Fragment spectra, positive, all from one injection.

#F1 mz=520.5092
  520.5086 | 33 [precursor]
  502.4979 | 100 [C34H64NO+]
  467.7195 | 2
  376.8428 | 2
  356.8860 | 3
  308.2937 | 2
  282.2797 | 16 [C18H36NO+]
  280.2636 | 30 [C18H34NO+]
  265.2517 | 3
  264.2687 | 88 [C18H34N+]
  256.2637 | 7 [C16H34NO+]
  252.2686 | 10 [C17H34N+]
  236.2383 | 3
  135.1172 | 5 [C10H15+]
  128.9534 | 6
  121.1009 | 5 [C9H13+]
  109.1009 | 2
  107.0859 | 3
  97.1011 | 5 [C7H13+]
  95.0854 | 4 [C7H11+]
-> Lipid: Cer 18:1;O2/16:0 (C34H67NO3, [M+H-H2O]+). RT 64 s.

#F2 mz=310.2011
  310.2014 | 100 [precursor]
  278.1181 | 1
  251.1277 | 25 [C14H19O4+]
  235.1782 | 6
  195.0655 | 1
  167.1066 | 3 [C10H15O2+]
  157.0496 | 5 [C7H9O4+]
  149.0961 | 10 [C10H13O+]
  144.1020 | 4 [C7H14NO2+]
  131.0855 | 3 [C10H11+]
  125.0594 | 1
  121.1011 | 16 [C9H13+]
  111.0440 | 1 [C6H7O2+]
  107.0853 | 2 [C8H11+]
  107.0490 | 2 [C7H7O+]
  105.0697 | 2 [C8H9+]
  103.0388 | 1
  95.0852 | 1
  93.0696 | 5 [C7H9+]
-> Ion formula probably C17H28NO4+. (p = 0.75). RT 166 s.

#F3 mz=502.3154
  415.2111 | 2
  281.1385 | 4
  264.2685 | 7 [C18H34N+]
  147.0652 | 3
  135.0804 | 26 [C9H11O+]
  129.0547 | 3
  119.0854 | 100 [C9H11+]
-> The ion is best explained as C29H44NO6+. RT 248 s.

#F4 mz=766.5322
  766.5336 | 9 [precursor]
  707.4626 | 30 [C38H69NaO8P+]
  583.4695 | 100
  561.4877 | 49 [C36H65O4+]
  465.2380 | 6 [C23H39NaO6P+]
  225.2216 | 2
  184.0734 | 98
  146.9819 | 91 [C2H5NaO4P+]
  124.9998 | 2
-> Composition C41H78NNaO8P+; not identified further. Likely class: Glycerophospholipids. (p = 0.99). RT 1082 s.

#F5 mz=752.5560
  611.5393 | 100 [C41H71O3+]
  391.2804 | 8
  363.2800 | 11
  362.2764 | 20
  361.2747 | 14 [C23H37O3+]
  356.2952 | 28 [C24H38NO+]
  330.2787 | 31 [C22H36NO+]
  293.3022 | 8
  203.1796 | 16 [C15H23+]
  184.0732 | 23 [C5H15NO4P+]
  173.0211 | 9 [C3H10O6P+]
  161.1328 | 9 [C12H17+]
  147.1164 | 9 [C11H15+]
  135.1167 | 13 [C10H15+]
  133.1011 | 17 [C10H13+]
  131.0855 | 15 [C10H11+]
  125.1324 | 14 [C9H17+]
  123.1168 | 12 [C9H15+]
  121.1011 | 20 [C9H13+]
  119.0855 | 17 [C9H11+]
  111.1167 | 60 [C8H15+]
  109.1010 | 23 [C8H13+]
  107.0854 | 13 [C8H11+]
  105.0699 | 11 [C8H9+]
  97.1009 | 95 [C7H13+]
  95.0853 | 35 [C7H11+]
  93.0694 | 15 [C7H9+]
  91.0538 | 15 [C7H7+]
-> Composition C43H79NO7P+; not identified further. Likely class: Glycerophospholipids. (p = 0.99). RT 1239 s.

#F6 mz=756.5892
  420.3234 | 18 [C22H47NO4P+]
  337.2734 | 100 [C21H37O3+]
  322.3467 | 14 [C22H44N+]
  263.2369 | 3
  184.0731 | 2
  123.1165 | 2
  109.1010 | 4
  97.1008 | 2
  95.0852 | 6 [C7H11+]
-> Composition C43H83NO7P+; not identified further. (p = 1.00). RT 1402 s.

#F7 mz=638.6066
  638.6086 | 34 [precursor]
  311.2946 | 100 [C20H39O2+]
  283.2630 | 98 [C18H35O2+]
-> Composition C40H80NO4+; not identified further. (p = 0.95). RT 1424 s.

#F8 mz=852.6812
  852.6822 | 37 [precursor]
  184.0733 | 100 [C5H15NO4P+]
  124.9998 | 3
-> Ion C50H95NO7P+, likely [M+H]+ of C50H94NO7P; structure open. Likely class: Glycerophospholipids. (p = 1.00). RT 1452 s.

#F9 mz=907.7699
  907.7726 | 100 [precursor]
  651.5355 | 1
  629.5501 | 1
  627.5328 | 1
  626.5204 | 2
  625.5166 | 27
  623.4994 | 1
  605.5490 | 1
  604.5377 | 1
  603.5352 | 23 [C39H71O4+]
  601.5209 | 1
  305.2446 | 1 [C18H34NaO2+]
  265.2528 | 2 [C18H33O+]
  247.2420 | 1 [C18H31+]
  135.1169 | 1 [C10H15+]
  121.1012 | 1 [C9H13+]
  109.1012 | 1 [C8H13+]
  97.1008 | 1 [C7H13+]
  95.0853 | 1 [C7H11+]
-> [M+Na]+ of C57H104O6. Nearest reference: TG 54:3; the fit is partial. Compound class: triacylglycerol. RT 1687 s.

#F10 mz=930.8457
  913.8726 | 63
  912.9905 | 3
  895.8216 | 12
  659.6616 | 4
  657.5958 | 8
  635.6300 | 4
  634.2608 | 2
  633.5717 | 83
  631.6002 | 89 [C42H79O3+]
  629.5546 | 31
  607.5610 | 6
  605.5504 | 13 [C39H73O4+]
  603.5607 | 19 [C39H73NO3+•]
  601.5184 | 100 [C39H69O4+]
  575.5085 | 4
  573.5639 | 5
-> Ion C59H112NO6+, likely [M+NH4]+ of C59H108O6; structure open. Likely class: Glycerolipids. (p = 1.00). RT 1728 s.

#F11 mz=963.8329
  963.8339 | 100 [precursor]
  684.5988 | 2
  683.5955 | 8
  682.5819 | 3
  681.5790 | 10
  662.6165 | 2
  661.6130 | 7
  660.6021 | 2
  659.5975 | 7 [C43H79O4+]
  625.5161 | 1
  624.5046 | 3
  623.5011 | 12 [C39H68NaO4+]
  602.5223 | 2
  601.5192 | 8 [C39H69O4+]
  303.2302 | 1 [C18H32NaO2+]
  265.2530 | 1 [C18H33O+]
  263.2371 | 1 [C18H31O+]
  123.1167 | 1 [C9H15+]
  109.1011 | 1 [C8H13+]
  97.1011 | 1 [C7H13+]
  95.0852 | 1 [C7H11+]
-> Ion formula probably C61H112NaO6+. RT 1759 s.

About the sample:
Source: Homo sapiens
Mass spectrometer: LTQ Velos ETD
Material: blood plasma
Clinical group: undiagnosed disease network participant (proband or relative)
Method: LC-MS/MS lipidomics, positive mode
Study: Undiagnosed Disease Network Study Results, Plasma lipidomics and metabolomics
